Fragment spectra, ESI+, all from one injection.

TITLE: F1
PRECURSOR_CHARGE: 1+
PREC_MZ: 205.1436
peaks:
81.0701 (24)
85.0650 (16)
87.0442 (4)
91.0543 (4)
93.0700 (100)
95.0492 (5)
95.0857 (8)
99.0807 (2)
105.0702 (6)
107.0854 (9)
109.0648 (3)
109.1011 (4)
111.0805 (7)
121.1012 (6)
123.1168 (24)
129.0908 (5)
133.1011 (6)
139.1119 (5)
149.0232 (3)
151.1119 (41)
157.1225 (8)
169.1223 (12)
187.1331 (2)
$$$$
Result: Ion C10H21O4+, likely [M+H]+ of C10H20O4; structure open. tR 158 s.
Peak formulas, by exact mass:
169.1223 = C10H17O2+ loss of 2 H2O
157.1225 = C9H17O2+ loss of CH4O2
151.1119 = C10H15O+ loss of 3 H2O
139.1119 = C9H15O+ loss of CH6O3
133.1011 = C10H13+ loss of H8O4
129.0908 = C7H13O2+ loss of C3H8O2
123.1168 = C9H15+ loss of CH6O4
121.1012 = C9H13+ loss of CH8O4
111.0805 = C7H11O+ loss of C3H10O3
107.0854 = C8H11+ loss of C2H10O4
105.0702 = C8H9+
95.0857 = C7H11+
95.0492 = C6H7O+
93.0700 = C7H9+
87.0442 = C4H7O2+
85.0650 = C5H9O+
81.0701 = C6H9+

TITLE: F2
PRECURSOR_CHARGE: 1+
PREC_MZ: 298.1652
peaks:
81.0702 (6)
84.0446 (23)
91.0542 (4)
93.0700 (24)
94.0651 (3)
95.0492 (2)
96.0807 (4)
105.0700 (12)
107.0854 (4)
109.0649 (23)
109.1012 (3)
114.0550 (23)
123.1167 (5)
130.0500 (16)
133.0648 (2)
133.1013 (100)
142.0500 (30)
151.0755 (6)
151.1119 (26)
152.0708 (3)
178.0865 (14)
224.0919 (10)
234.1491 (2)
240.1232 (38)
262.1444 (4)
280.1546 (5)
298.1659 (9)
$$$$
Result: The ion is C15H24NO5+. tR 160 s.
Peak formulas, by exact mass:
298.1659 = C15H24NO5+ (precursor)
280.1546 = C15H22NO4+ loss of H2O
240.1232 = C12H18NO4+ loss of C3H6O
224.0919 = C11H14NO4+ loss of C4H10O
178.0865 = C10H12NO2+
151.1119 = C10H15O+
151.0755 = C9H11O2+
142.0500 = C6H8NO3+
133.1013 = C10H13+
123.1167 = C9H15+
114.0550 = C5H8NO2+
109.0649 = C7H9O+
107.0854 = C8H11+
105.0700 = C8H9+
93.0700 = C7H9+
91.0542 = C7H7+
84.0446 = C4H6NO+
81.0702 = C6H9+

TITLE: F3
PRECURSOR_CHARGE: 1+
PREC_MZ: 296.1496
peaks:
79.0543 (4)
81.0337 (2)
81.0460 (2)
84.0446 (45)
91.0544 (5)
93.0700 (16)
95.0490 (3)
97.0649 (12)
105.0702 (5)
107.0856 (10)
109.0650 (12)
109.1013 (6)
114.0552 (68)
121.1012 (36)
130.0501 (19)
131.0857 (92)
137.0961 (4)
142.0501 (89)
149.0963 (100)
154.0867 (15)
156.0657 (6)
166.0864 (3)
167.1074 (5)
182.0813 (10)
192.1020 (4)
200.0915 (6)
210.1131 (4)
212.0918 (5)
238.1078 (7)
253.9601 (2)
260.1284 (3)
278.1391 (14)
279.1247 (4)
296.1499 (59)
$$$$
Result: The ion is C15H22NO5+. tR 164 s.
Peak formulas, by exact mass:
296.1499 = C15H22NO5+ (precursor)
278.1391 = C15H20NO4+ loss of H2O
238.1078 = C12H16NO4+ loss of C3H6O
212.0918 = C10H14NO4+ loss of C5H8O
210.1131 = C11H16NO3+ loss of C4H6O2
200.0915 = C9H14NO4+ loss of C6H8O
192.1020 = C11H14NO2+
182.0813 = C9H12NO3+
167.1074 = C10H15O2+
156.0657 = C7H10NO3+
154.0867 = C8H12NO2+
149.0963 = C10H13O+
142.0501 = C6H8NO3+
131.0857 = C10H11+
121.1012 = C9H13+
114.0552 = C5H8NO2+
109.1013 = C8H13+
109.0650 = C7H9O+
107.0856 = C8H11+
105.0702 = C8H9+
97.0649 = C6H9O+
93.0700 = C7H9+
91.0544 = C7H7+
84.0446 = C4H6NO+
79.0543 = C6H7+

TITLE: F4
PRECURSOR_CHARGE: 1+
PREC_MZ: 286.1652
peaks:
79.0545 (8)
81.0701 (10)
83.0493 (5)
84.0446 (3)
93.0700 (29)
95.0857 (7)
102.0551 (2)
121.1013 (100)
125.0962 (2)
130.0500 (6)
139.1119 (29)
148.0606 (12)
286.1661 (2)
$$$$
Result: The ion is C14H24NO5+. Class: Carboxylic acids and derivatives. tR 165 s.
Peak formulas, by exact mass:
286.1661 = C14H24NO5+ (precursor)
148.0606 = C5H10NO4+
139.1119 = C9H15O+
121.1013 = C9H13+
95.0857 = C7H11+
93.0700 = C7H9+
83.0493 = C5H7O+
81.0701 = C6H9+
79.0545 = C6H7+

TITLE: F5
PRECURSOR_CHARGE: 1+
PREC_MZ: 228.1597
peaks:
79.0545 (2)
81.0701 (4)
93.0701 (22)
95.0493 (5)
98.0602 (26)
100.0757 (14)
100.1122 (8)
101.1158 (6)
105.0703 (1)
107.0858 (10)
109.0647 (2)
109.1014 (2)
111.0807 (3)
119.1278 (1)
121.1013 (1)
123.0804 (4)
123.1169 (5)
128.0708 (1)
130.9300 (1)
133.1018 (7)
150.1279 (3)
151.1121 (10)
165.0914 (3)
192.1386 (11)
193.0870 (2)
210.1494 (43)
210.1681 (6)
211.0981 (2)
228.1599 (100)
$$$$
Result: The ion is C12H22NO3+. tR 170 s.
Peak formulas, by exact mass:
228.1599 = C12H22NO3+ (precursor)
210.1494 = C12H20NO2+ loss of H2O
192.1386 = C12H18NO+ loss of 2 H2O
165.0914 = C10H13O2+ loss of C2H9NO
151.1121 = C10H15O+ loss of C2H7NO2
150.1279 = C10H16N+ loss of C2H6O3
133.1018 = C10H13+ loss of C2H9NO3
123.1169 = C9H15+
123.0804 = C8H11O+
111.0807 = C7H11O+
109.1014 = C8H13+
107.0858 = C8H11+
100.1122 = C6H14N+
100.0757 = C5H10NO+
98.0602 = C5H8NO+
95.0493 = C6H7O+
93.0701 = C7H9+
81.0701 = C6H9+
79.0545 = C6H7+

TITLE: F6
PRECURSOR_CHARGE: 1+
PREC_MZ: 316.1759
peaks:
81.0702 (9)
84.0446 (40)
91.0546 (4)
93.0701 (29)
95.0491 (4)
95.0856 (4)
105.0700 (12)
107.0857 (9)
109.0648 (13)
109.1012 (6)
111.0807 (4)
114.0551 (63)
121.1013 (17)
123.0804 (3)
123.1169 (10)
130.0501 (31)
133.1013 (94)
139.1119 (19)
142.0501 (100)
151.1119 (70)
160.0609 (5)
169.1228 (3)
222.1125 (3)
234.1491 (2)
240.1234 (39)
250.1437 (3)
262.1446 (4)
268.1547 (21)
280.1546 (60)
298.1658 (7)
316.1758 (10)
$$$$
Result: The ion is C15H26NO6+. Class: Carboxylic acids and derivatives. tR 172 s.
Peak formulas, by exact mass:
316.1758 = C15H26NO6+ (precursor)
298.1658 = C15H24NO5+ loss of H2O
280.1546 = C15H22NO4+ loss of 2 H2O
268.1547 = C14H22NO4+ loss of CH4O2
240.1234 = C12H18NO4+ loss of C3H8O2
160.0609 = C6H10NO4+
151.1119 = C10H15O+
142.0501 = C6H8NO3+
139.1119 = C9H15O+
133.1013 = C10H13+
123.1169 = C9H15+
121.1013 = C9H13+
114.0551 = C5H8NO2+
111.0807 = C7H11O+
109.1012 = C8H13+
109.0648 = C7H9O+
107.0857 = C8H11+
105.0700 = C8H9+
93.0701 = C7H9+
91.0546 = C7H7+
84.0446 = C4H6NO+
81.0702 = C6H9+

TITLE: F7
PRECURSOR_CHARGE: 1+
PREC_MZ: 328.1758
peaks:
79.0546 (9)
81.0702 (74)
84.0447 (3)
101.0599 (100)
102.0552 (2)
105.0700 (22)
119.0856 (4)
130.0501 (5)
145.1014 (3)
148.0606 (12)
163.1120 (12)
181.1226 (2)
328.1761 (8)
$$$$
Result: The ion is C16H26NO6+. tR 174 s.
Peak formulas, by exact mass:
328.1761 = C16H26NO6+ (precursor)
163.1120 = C11H15O+
148.0606 = C5H10NO4+
119.0856 = C9H11+
105.0700 = C8H9+
101.0599 = C5H9O2+
81.0702 = C6H9+
79.0546 = C6H7+

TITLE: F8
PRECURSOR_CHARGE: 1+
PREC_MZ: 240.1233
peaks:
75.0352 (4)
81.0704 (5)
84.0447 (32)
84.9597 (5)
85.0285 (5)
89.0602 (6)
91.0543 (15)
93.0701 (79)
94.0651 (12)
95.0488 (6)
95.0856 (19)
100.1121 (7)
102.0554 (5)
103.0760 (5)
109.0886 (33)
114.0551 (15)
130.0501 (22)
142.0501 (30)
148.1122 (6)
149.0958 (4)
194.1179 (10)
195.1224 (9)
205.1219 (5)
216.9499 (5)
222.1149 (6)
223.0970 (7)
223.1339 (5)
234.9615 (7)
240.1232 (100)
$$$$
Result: The ion is C12H18NO4+. Class: Carboxylic acids and derivatives. tR 178 s.
Peak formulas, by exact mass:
240.1232 = C12H18NO4+ (precursor)
223.0970 = C12H15O4+ loss of NH3
194.1179 = C11H16NO2+ loss of CH2O2
149.0958 = C10H13O+ loss of C2H5NO3
148.1122 = C10H14N+ loss of C2H4O4
142.0501 = C6H8NO3+ loss of C6H10O
114.0551 = C5H8NO2+
103.0760 = C5H11O2+
102.0554 = C4H8NO2+
100.1121 = C6H14N+
95.0856 = C7H11+
95.0488 = C6H7O+
94.0651 = C6H8N+
93.0701 = C7H9+
91.0543 = C7H7+
89.0602 = C4H9O2+
85.0285 = C4H5O2+
84.0447 = C4H6NO+
81.0704 = C6H9+

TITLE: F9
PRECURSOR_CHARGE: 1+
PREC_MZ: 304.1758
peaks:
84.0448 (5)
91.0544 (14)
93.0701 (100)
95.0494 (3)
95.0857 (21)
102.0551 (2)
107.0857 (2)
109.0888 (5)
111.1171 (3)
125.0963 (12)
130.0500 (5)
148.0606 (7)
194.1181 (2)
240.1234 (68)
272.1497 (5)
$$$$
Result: The ion is C14H26NO6+. Class: Carboxylic acids and derivatives. tR 179 s.
Peak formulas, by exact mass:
272.1497 = C13H22NO5+ loss of CH4O
240.1234 = C12H18NO4+ loss of C2H8O2
148.0606 = C5H10NO4+
125.0963 = C8H13O+
95.0857 = C7H11+
93.0701 = C7H9+
91.0544 = C7H7+
84.0448 = C4H6NO+

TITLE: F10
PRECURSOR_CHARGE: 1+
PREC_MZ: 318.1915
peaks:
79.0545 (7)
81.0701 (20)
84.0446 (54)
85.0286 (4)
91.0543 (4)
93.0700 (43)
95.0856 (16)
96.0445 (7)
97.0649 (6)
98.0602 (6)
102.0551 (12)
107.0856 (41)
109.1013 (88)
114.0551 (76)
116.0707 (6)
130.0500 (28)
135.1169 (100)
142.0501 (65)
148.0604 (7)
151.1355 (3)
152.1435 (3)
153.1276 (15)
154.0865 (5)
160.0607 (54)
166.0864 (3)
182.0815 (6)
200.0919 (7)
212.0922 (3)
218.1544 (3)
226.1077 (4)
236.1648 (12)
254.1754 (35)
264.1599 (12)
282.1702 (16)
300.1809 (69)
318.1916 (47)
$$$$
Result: Ion C15H28NO6+, likely [M+H]+ of C15H27NO6; structure open. tR 182 s.
Peak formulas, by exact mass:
318.1916 = C15H28NO6+ (precursor)
300.1809 = C15H26NO5+ loss of H2O
282.1702 = C15H24NO4+ loss of 2 H2O
264.1599 = C15H22NO3+ loss of 3 H2O
254.1754 = C14H24NO3+ loss of CH2O2 + H2O
236.1648 = C14H22NO2+ loss of CH6O4
200.0919 = C9H14NO4+
160.0607 = C6H10NO4+
154.0865 = C8H12NO2+
153.1276 = C10H17O+
148.0604 = C5H10NO4+
142.0501 = C6H8NO3+
135.1169 = C10H15+
116.0707 = C5H10NO2+
114.0551 = C5H8NO2+
109.1013 = C8H13+
107.0856 = C8H11+
102.0551 = C4H8NO2+
98.0602 = C5H8NO+
97.0649 = C6H9O+
96.0445 = C5H6NO+
95.0856 = C7H11+
93.0700 = C7H9+
85.0286 = C4H5O2+
84.0446 = C4H6NO+
81.0701 = C6H9+
79.0545 = C6H7+

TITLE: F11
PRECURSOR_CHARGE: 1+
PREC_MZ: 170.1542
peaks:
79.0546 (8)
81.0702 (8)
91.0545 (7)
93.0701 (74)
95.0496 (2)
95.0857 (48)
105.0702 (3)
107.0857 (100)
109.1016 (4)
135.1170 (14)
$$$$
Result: The ion is C10H20NO+. tR 189 s.
Peak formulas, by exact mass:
135.1170 = C10H15+ loss of H2O + NH3
107.0857 = C8H11+ loss of C2H9NO
95.0857 = C7H11+ loss of C3H9NO
93.0701 = C7H9+ loss of C3H11NO
91.0545 = C7H7+ loss of C3H13NO
81.0702 = C6H9+ loss of C4H11NO
79.0546 = C6H7+ loss of C4H13NO

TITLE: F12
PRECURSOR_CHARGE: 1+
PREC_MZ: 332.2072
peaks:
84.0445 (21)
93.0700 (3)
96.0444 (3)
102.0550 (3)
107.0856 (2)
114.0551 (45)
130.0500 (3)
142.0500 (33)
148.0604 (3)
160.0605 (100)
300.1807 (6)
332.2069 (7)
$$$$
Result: Ion C16H30NO6+, likely [M+H]+ of C16H29NO6; structure open. Class: Carboxylic acids and derivatives. tR 191 s.
Peak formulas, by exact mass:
332.2069 = C16H30NO6+ (precursor)
300.1807 = C15H26NO5+ loss of CH4O
160.0605 = C6H10NO4+
142.0500 = C6H8NO3+
114.0551 = C5H8NO2+
84.0445 = C4H6NO+

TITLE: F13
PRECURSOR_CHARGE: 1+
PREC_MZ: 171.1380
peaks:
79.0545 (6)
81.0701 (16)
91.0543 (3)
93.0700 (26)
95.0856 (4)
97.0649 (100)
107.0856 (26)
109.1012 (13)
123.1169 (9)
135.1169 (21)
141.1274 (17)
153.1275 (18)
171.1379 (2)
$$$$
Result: The ion is C10H19O2+. tR 194 s.
Peak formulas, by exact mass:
171.1379 = C10H19O2+ (precursor)
153.1275 = C10H17O+ loss of H2O
141.1274 = C9H17O+ loss of CH2O
135.1169 = C10H15+ loss of 2 H2O
123.1169 = C9H15+ loss of CH4O2
109.1012 = C8H13+ loss of C2H6O2
107.0856 = C8H11+ loss of C2H8O2
97.0649 = C6H9O+ loss of C4H10O
95.0856 = C7H11+ loss of C3H8O2
93.0700 = C7H9+ loss of C3H10O2
81.0701 = C6H9+ loss of C4H10O2
79.0545 = C6H7+ loss of C4H12O2

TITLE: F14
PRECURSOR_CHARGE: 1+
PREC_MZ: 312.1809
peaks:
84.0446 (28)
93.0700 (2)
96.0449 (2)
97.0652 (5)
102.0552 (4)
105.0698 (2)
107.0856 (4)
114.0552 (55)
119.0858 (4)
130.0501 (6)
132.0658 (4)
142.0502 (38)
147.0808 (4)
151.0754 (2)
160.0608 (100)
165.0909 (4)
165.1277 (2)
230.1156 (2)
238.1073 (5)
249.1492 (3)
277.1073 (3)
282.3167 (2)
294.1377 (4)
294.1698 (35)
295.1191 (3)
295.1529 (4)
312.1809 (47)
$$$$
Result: The ion is C16H26NO5+. Class: Carboxylic acids and derivatives. tR 198 s.
Peak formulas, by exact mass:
312.1809 = C16H26NO5+ (precursor)
294.1698 = C16H24NO4+ loss of H2O
238.1073 = C12H16NO4+ loss of C4H10O
160.0608 = C6H10NO4+
147.0808 = C10H11O+
142.0502 = C6H8NO3+
119.0858 = C9H11+
114.0552 = C5H8NO2+
97.0652 = C6H9O+
84.0446 = C4H6NO+

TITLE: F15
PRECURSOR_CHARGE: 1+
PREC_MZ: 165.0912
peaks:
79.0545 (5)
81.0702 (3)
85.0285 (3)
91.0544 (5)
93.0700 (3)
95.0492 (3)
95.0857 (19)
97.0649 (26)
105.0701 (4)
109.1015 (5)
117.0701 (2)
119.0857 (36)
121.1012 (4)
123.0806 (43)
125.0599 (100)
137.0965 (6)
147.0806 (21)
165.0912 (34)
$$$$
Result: The ion is C10H13O2+. tR 199 s.
Peak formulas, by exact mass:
165.0912 = C10H13O2+ (precursor)
147.0806 = C10H11O+ loss of H2O
137.0965 = C9H13O+ loss of CO
125.0599 = C7H9O2+ loss of C3H4
123.0806 = C8H11O+ loss of C2H2O
119.0857 = C9H11+ loss of CH2O2
109.1015 = C8H13+ loss of C2O2
105.0701 = C8H9+ loss of C2H4O2
97.0649 = C6H9O+ loss of C4H4O
95.0857 = C7H11+ loss of C3H2O2
91.0544 = C7H7+ loss of C3H6O2
79.0545 = C6H7+ loss of C4H6O2

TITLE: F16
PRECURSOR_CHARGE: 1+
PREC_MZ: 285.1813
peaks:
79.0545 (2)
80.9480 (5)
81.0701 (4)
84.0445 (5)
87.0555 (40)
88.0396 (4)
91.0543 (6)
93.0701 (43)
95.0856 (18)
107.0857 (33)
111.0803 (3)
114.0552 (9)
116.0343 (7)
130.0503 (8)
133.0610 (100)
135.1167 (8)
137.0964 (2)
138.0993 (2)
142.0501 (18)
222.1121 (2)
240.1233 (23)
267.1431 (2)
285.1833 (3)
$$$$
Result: Ion formula probably C14H25N2O4+. Class: Carboxylic acids and derivatives. tR 202 s.
Peak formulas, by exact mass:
285.1833 = C14H25N2O4+ (precursor)
240.1233 = C12H18NO4+ loss of C2H7N
142.0501 = C6H8NO3+
135.1167 = C10H15+
133.0610 = C4H9N2O3+
116.0343 = C4H6NO3+
114.0552 = C5H8NO2+
107.0857 = C8H11+
95.0856 = C7H11+
93.0701 = C7H9+
91.0543 = C7H7+
87.0555 = C3H7N2O+
84.0445 = C4H6NO+

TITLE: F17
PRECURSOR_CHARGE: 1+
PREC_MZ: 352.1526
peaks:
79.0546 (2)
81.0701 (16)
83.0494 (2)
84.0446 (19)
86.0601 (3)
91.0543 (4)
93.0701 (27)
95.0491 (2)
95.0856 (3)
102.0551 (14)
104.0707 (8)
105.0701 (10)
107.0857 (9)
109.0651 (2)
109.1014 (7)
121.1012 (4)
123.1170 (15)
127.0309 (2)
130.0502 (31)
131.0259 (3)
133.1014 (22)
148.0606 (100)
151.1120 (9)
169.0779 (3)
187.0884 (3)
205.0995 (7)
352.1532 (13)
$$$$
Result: Best formula C15H26ClNO6 as [M+H]+; not identified further. tR 203 s.
Peak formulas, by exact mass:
352.1532 = C15H27ClNO6+ (precursor)
205.0995 = C10H18ClO2+
151.1120 = C10H15O+
148.0606 = C5H10NO4+
133.1014 = C10H13+
123.1170 = C9H15+
121.1012 = C9H13+
109.1014 = C8H13+
107.0857 = C8H11+
105.0701 = C8H9+
104.0707 = C4H10NO2+
102.0551 = C4H8NO2+
93.0701 = C7H9+
91.0543 = C7H7+
84.0446 = C4H6NO+
81.0701 = C6H9+

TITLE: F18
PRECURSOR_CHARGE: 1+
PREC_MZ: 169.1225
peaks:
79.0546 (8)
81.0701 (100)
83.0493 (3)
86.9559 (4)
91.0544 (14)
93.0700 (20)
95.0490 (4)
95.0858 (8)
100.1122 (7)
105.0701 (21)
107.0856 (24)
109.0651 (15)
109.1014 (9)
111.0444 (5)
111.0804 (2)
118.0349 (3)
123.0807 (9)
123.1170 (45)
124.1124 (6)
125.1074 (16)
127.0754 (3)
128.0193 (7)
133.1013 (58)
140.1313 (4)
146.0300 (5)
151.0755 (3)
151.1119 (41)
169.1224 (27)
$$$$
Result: The ion is C10H17O2+. tR 204 s.
Peak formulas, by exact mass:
169.1224 = C10H17O2+ (precursor)
151.1119 = C10H15O+ loss of H2O
133.1013 = C10H13+ loss of 2 H2O
123.1170 = C9H15+ loss of CH2O2
123.0807 = C8H11O+ loss of C2H6O
111.0444 = C6H7O2+ loss of C4H10
109.1014 = C8H13+ loss of C2H4O2
109.0651 = C7H9O+ loss of C3H8O
107.0856 = C8H11+ loss of C2H6O2
105.0701 = C8H9+ loss of C2H8O2
95.0858 = C7H11+ loss of C3H6O2
95.0490 = C6H7O+ loss of C4H10O
93.0700 = C7H9+ loss of C3H8O2
91.0544 = C7H7+ loss of C3H10O2
81.0701 = C6H9+ loss of C4H8O2
79.0546 = C6H7+ loss of C4H10O2

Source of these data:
Acquired on: Q Exactive
Run type: standard
Method: Q Exactive
Material: 7'-OH-L-NGG
Data set: 220420 CCEP2107JA EnvMetabOrbi
